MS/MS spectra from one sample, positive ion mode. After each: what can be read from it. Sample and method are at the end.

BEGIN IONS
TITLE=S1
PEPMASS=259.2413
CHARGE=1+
95.0852 3 C7H11+ (C12H20 lost)
105.0697 3 C8H9+ (C11H22 lost)
107.0854 3 C8H11+ (C11H20 lost)
109.1009 3 C8H13+ (C11H18 lost)
119.0854 4 C9H11+ (C10H20 lost)
121.1010 2 C9H13+ (C10H18 lost)
133.1011 8 C10H13+ (C9H18 lost)
147.1167 16 C11H15+ (C8H16 lost)
149.1324 2 C11H17+ (C8H14 lost)
161.1325 6 C12H17+ (C7H14 lost)
175.1481 5 C13H19+ (C6H12 lost)
189.1636 4 C14H21+ (C5H10 lost)
203.1792 6 C15H23+ (C4H8 lost)
259.2416 100 precursor
END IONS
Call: The ion is C19H31+. Confidence 0.95. Eluted at 28.5 min.

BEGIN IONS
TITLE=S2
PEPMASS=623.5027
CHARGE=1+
91.0539 78 C7H7+
93.0696 62 C7H9+
95.0853 94 C7H11+
105.0697 58 C8H9+
107.0854 34 C8H11+
109.1010 61 C8H13+
117.0699 51 C9H9+
119.0855 61 C9H11+
129.0698 26 C10H9+
131.0855 77 C10H11+
133.1012 34 C10H13+
145.1013 46 C11H13+
159.1170 31 C12H15+
623.5038 100 precursor
END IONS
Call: The ion is C41H67O4+. Confidence 0.98. Eluted at 14.7 min.

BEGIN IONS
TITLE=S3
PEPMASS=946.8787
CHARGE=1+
95.0853 38 C7H11+
97.1009 17 C7H13+
109.1010 26 C8H13+
121.1012 15 C9H13+
123.1165 20 C9H15+
263.2368 15 C18H31O+
575.5029 75 C37H67O4+
577.5184 29 C37H69O4+
603.5343 29 C39H71O4+
645.5795 23 C42H77O4+
647.5967 77 C42H79O4+
649.6121 100 C42H81O4+
673.6121 94 C44H81O4+
675.6282 40 C44H83O4+
END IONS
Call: Lipid: TG 57:2 (C60H112O6, [M+NH4]+). Eluted at 29.7 min.

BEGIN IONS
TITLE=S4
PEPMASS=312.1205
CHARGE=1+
124.1122 7 C8H14N+ (C8H5NaO4 lost)
133.0861 2
146.0942 5 C8H13NNa+ (C8H6O4 lost)
168.1021 26 C9H14NO2+ from *C1CC2CCC(C1C(=O)O)N2C
190.0841 100 C9H13NNaO2+ (C7H6O2 lost)
312.1208 77 precursor
END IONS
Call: Benzoylecgonine, CN1C2CCC1C(C(=O)O)C(OC(=O)c1ccccc1)C2; C16H19NO4, [M+Na]+. No standard was run. Class: Benzene and substituted derivatives. Confidence 0.93. Eluted at 2.7 min.
Structure candidates for C16H19NO4 [M+Na]+, most likely first: Benzoylecgonine, CN1C2CCC1C(C(=O)O)C(OC(=O)c1ccccc1)C2, p=0.93; something else, p=0.07

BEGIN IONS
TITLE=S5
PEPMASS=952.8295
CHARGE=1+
95.0853 43 C7H11+
109.1010 31 C8H13+
119.0856 23 C9H11+
121.1012 35 C9H13+
131.0855 21 C10H11+
135.1169 30 C10H15+
265.2528 29 C18H33O+
315.2682 23 C22H35O+
577.5204 31
603.5355 98 C39H71O4+
651.5353 25 C43H71O4+
653.5510 100 C43H73O4+
655.5666 30 C43H75O4+
679.5658 26 C45H75O4+
END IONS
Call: The ion is C61H110NO6+. Confidence 1.00. Eluted at 27.9 min.

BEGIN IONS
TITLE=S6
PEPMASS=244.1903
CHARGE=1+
93.0696 3
95.0853 9 C7H11+ (C6H15NO3 lost)
97.1009 25 C7H13+ (C6H13NO3 lost)
107.0853 9 C8H11+ (C5H15NO3 lost)
111.0802 7 C7H11O+ (C6H15NO2 lost)
111.1167 6 C8H15+ (C5H11NO3 lost)
121.1011 16 C9H13+ (C4H13NO3 lost)
123.1171 4
125.0961 5 C8H13O+ (C5H13NO2 lost)
163.1481 100 C12H19+ (CH7NO3 lost)
181.1587 96 C12H21O+ (CH5NO2 lost)
198.1853 14 C12H24NO+ (CH2O2 lost)
227.1642 31 C13H23O3+ (NH3 lost)
244.1915 8 precursor
END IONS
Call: The ion is C13H26NO3+. Confidence 1.00. Eluted at 10.5 min.

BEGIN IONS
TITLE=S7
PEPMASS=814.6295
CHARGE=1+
184.0742 100
185.0725 12
186.1240 5
630.5884 2
753.6264 3
754.6084 18 C44H85NO6P+ (C2H4O2 lost)
755.6284 3
795.7177 8
796.7279 3
END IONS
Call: PC 38:2, C46H88NO8P, [M+H]+; phosphatidylcholine by its class-specific fragments. Only the total of carbons and double bonds is known. Eluted at 22.2 min.

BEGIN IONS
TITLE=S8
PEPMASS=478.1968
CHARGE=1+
164.9205 3
269.1290 4
271.1085 4
285.1231 4 C16H17N2O3+ (C10H11NO3 lost)
297.1235 28 C17H17N2O3+ (C9H11NO3 lost)
387.1583 3
390.1807 6 C23H24N3O3+ (C3H4O3 lost)
405.1678 3
418.1762 4
432.1921 5 C25H26N3O4+ (CH2O2 lost)
450.2027 100 C25H28N3O5+ (CO lost)
460.1868 72 C26H26N3O5+ (H2O lost)
463.1731 5
478.1973 76 precursor
END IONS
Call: The ion is C26H28N3O6+. Class: Tetrapyrroles and derivatives. Confidence 1.00. Eluted at 2.3 min.
Structure candidates for C26H27N3O6 [M+H]+, most likely first: C=CC1=C(C)C(=O)N=C1C=c1[nH]c(=Cc2[nH]c(C=O)c(C)c2CCC(=O)O)c(CCC(=O)O)c1C (in silico), p=0.06; C=CC1=C(C)C(C=c2[nH]c(=Cc3[nH]c(C=O)c(C)c3CCC(=O)O)c(CCC(=O)O)c2C)=NC1=O (in silico), p=0.06; something else, p=0.88

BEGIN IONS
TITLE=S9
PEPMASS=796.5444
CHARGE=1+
146.9818 40 C2H5NaO4P+
184.0733 5
355.2842 2
377.2661 5 C21H38NaO4+
465.2376 20 C23H39NaO6P+
502.3290 4
591.4976 14 C37H67O5+
613.4800 100
737.4733 21 C39H71NaO9P+ (C3H9N lost)
796.5507 7 precursor
END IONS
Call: Lipid PC 34:2;O (C42H80NO9P, [M+Na]+); chains and positions are not fixed. Confidence 0.90. Eluted at 16.7 min.

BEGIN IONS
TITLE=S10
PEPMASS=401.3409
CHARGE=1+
95.0853 5 C7H11+
97.0646 24 C6H9O+
149.0961 6 C10H13O+
177.1274 36 C12H17O+
207.2108 7 C15H27+ (C12H18O2 lost)
215.1428 5
229.1586 5 C16H21O+ (C11H24O lost)
257.1901 9 C18H25O+ (C9H20O lost)
271.2056 8 C19H27O+ (C8H18O lost)
287.2734 6 C21H35+ (C6H10O2 lost)
325.2890 4 C24H37+ (C3H8O2 lost)
365.3199 19 C27H41+ (2 H2O lost)
383.3306 100 C27H43O+ (H2O lost)
401.3410 83 precursor
END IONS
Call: Tentative: 7-alpha-hydroxy-4-cholesten-3-one (C27H44O2, [M+H]+), CC(C)CCCC(C)C1CCC2C3C(O)CC4=CC(=O)CCC4(C)C3CCC12C, or a close isomer. The isomer 7alpha-Hydroxy-4-cholesten-3-one (CC(C)CCCC(C)C1CCC2C3C(O)C=C4CC(=O)CCC4(C)C3CCC12C) fits about as well. Eluted at 11.5 min.

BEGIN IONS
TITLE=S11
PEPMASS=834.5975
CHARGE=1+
184.0730 100 C5H15NO4P+
524.4293 2
650.5973 4
651.5887 3
773.6680 3
774.5864 27
775.5743 17
END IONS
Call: Level 3: PC 40:6 | C48H84NO8P | [M+H]+. Eluted at 20.2 min.

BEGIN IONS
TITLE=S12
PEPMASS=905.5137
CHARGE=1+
203.0523 3
265.0081 5 C6H11NaO8P+
283.0186 100 C6H13NaO9P+
415.2219 3
623.5026 17
645.4844 19
663.4944 3
END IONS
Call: Lipid PI 38:6 (C47H79O13P, [M+Na]+); chains and positions are not fixed. Confidence 0.98. Eluted at 14.7 min.

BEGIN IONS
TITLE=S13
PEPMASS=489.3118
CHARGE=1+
321.1249 20 C17H22O4P+ (C12H24 lost)
377.1873 100 C21H30O4P+ (C8H16 lost)
433.2498 27 C25H38O4P+ (C4H8 lost)
END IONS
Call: C29H46O4P+; most likely C29H45O4P as [M+H]+. No structure assigned. Confidence 0.92. Eluted at 12.9 min.
Structure candidates for C29H45O4P [M+H]+, most likely first: bis(2,4-ditert-butylphenyl) methyl phosphate, COP(=O)(Oc1ccc(C(C)(C)C)cc1C(C)(C)C)Oc1ccc(C(C)(C)C)cc1C(C)(C)C, p=0.37; something else, p=0.63

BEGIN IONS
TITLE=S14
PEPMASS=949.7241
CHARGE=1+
95.0853 2 C7H11+
203.1793 2 C15H23+
327.2292 3 C20H32NaO2+
337.2737 5 C21H37O3+
351.2289 2 C22H32NaO2+
599.5046 4 C39H67O4+
621.4859 5
623.5033 8 C41H67O4+
645.4850 25
647.5027 5
667.4655 1
669.4852 17
671.5015 2
949.7250 100 precursor
END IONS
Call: Tentative composition C61H98NaO6+. Eluted at 26.5 min.

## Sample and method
MS platform: LTQ Velos ETD
Study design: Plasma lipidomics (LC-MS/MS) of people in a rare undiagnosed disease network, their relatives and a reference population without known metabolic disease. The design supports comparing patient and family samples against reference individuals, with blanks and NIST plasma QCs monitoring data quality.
Run type: pooled QC
Method: LC-MS/MS lipidomics positive mode
Study: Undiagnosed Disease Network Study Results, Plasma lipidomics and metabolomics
